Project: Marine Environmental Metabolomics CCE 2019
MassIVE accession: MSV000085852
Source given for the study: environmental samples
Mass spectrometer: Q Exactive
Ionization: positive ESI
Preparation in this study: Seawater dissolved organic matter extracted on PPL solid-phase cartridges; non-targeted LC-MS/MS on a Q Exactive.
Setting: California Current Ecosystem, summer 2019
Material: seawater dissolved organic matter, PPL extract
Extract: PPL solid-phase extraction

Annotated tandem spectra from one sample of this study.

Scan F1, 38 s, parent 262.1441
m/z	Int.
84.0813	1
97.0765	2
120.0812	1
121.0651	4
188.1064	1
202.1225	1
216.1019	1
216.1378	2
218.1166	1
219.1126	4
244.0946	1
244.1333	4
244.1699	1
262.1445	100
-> The ion is C15H20NO3+. Confidence 1.00.
Possible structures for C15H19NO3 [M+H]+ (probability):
  0.15 O=C1CC2C(=CCN3C(=O)CC4CCCCC423)CO1
  0.05 COc1ccc2c(c1)CCN1CC(C(=O)O)CCC21
  0.80 not listed

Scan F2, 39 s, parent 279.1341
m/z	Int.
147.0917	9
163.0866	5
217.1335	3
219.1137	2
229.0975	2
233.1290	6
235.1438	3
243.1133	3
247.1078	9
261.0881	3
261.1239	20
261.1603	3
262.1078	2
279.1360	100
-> Ion C14H19N2O4+, likely [M+H]+ of C14H18N2O4; structure open. Confidence 0.77.

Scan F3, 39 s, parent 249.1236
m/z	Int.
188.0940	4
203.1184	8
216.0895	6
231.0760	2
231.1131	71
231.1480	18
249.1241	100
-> Ion C13H17N2O3+, likely [M+H]+ of C13H16N2O3; structure open. Confidence 0.91.
Possible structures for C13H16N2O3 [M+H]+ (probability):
  0.05 Cc1c(N)c(O)c2c(C)c3n(c2c1O)CCC3O
  0.05 Cc1c(CO)c2c(n1C)C(=O)C=C(N(C)C)C2=O
  0.03 CC1=C(N2CC2)C(=O)C(CCO)=C(N2CC2)C1=O
  0.87 not listed

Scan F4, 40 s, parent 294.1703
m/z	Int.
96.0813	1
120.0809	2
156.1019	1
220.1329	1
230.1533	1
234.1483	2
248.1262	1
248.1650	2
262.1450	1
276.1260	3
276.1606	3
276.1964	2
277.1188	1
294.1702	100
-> Peaks explained: 276.1606 C16H22NO3+, 262.1450 C15H20NO3+, 248.1650 C15H22NO2+, 220.1329 C13H18NO2+, 120.0809 C8H10N+, 96.0813 C6H10N+. The ion is C16H24NO4+. Confidence 1.00.

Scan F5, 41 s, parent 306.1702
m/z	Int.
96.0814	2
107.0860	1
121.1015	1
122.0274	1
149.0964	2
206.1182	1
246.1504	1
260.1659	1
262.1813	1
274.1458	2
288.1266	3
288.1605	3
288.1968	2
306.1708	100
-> The ion is C17H24NO4+. Confidence 0.97.
Possible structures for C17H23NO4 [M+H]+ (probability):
  0.06 CC1=CC(C2CCC3C4C(CCCN23)OC(=O)C4C)OC1=O
  0.05 stemoninoamide, CCC1C2C(CCCN3C(=O)CCC23)OC12C=C(C)C(=O)O2
  0.89 not listed

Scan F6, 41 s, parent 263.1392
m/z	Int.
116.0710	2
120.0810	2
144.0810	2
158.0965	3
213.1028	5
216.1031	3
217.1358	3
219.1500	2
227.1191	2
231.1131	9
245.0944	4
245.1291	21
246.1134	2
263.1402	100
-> The ion is C14H19N2O3+. Confidence 0.99.

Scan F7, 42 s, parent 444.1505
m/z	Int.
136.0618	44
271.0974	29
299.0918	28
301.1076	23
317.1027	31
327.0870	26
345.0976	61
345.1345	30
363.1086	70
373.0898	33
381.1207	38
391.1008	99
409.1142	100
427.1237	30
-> The ion is C19H26NO11+. Confidence 1.00.

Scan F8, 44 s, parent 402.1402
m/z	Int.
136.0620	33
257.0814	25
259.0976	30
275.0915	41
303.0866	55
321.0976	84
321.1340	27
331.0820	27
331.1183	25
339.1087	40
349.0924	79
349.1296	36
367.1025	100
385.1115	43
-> Main product ions: 367.1025 C17H19O9+, 349.0924 C17H17O8+, 321.0976 C16H17O7+. Ion C17H24NO10+, likely [M+NH4]+ of C17H20O10; structure open. Confidence 0.97.

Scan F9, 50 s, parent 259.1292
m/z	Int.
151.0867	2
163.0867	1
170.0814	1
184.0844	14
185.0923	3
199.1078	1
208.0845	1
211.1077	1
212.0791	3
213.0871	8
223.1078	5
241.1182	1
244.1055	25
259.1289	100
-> Ion C11H19N2O5+, likely [M+H]+ of C11H18N2O5; structure open. Confidence 1.00.
Possible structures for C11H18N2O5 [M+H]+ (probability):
  0.29 aplysiapalythine C, CN=C1CC(O)(CO)CC(NCC(=O)O)=C1OC
  0.06 COC1=C(NC=C(O)CO)CC(O)(CO)CC1=N (in silico)
  0.65 not listed

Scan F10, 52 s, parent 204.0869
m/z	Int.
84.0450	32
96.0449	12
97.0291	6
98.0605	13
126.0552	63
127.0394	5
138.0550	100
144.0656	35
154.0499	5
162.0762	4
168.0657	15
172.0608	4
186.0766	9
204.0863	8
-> Assigned ions: 168.0657 C8H10NO3+, 144.0656 C6H10NO3+, 138.0550 C7H8NO2+, 126.0552 C6H8NO2+, 98.0605 C5H8NO+, 84.0450 C4H6NO+. The ion is C8H14NO5+. Confidence 1.00.

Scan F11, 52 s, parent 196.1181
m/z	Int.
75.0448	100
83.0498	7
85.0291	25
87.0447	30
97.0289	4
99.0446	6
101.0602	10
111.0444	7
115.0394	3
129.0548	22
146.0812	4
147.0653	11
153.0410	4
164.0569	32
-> Ion C7H18NO5+, likely [M+NH4]+ of C7H14O5; structure open. Confidence 0.95.
Possible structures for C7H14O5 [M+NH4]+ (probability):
  0.04 2-(dimethoxymethyl)oxolane-3,4-diol, COC(OC)C1OCC(O)C1O
  0.03 5-(hydroxymethyl)-2,4-dimethoxyoxolan-3-ol, COC1OC(CO)C(OC)C1O
  0.03 2-(hydroxymethyl)-4,5-dimethoxyoxolan-3-ol, COC1OC(CO)C(O)C1OC
  0.90 not listed

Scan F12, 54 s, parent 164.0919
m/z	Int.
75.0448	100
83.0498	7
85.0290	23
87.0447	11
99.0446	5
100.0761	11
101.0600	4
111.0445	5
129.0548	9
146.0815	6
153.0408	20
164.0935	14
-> Assigned ions: 129.0548 C6H9O3+, 100.0761 C5H10NO+, 87.0447 C4H7O2+, 85.0290 C4H5O2+, 83.0498 C5H7O+, 75.0448 C3H7O2+. The ion is C6H14NO4+. Class: Organooxygen compounds. Confidence 1.00.
Possible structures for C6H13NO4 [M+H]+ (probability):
  0.11 5-amino-2-(hydroxymethyl)-4-methoxyoxolan-3-ol, COC1C(N)OC(CO)C1O
  0.04 2-amino-5-(methoxymethyl)oxolane-3,4-diol, COCC1OC(N)C(O)C1O
  0.85 not listed
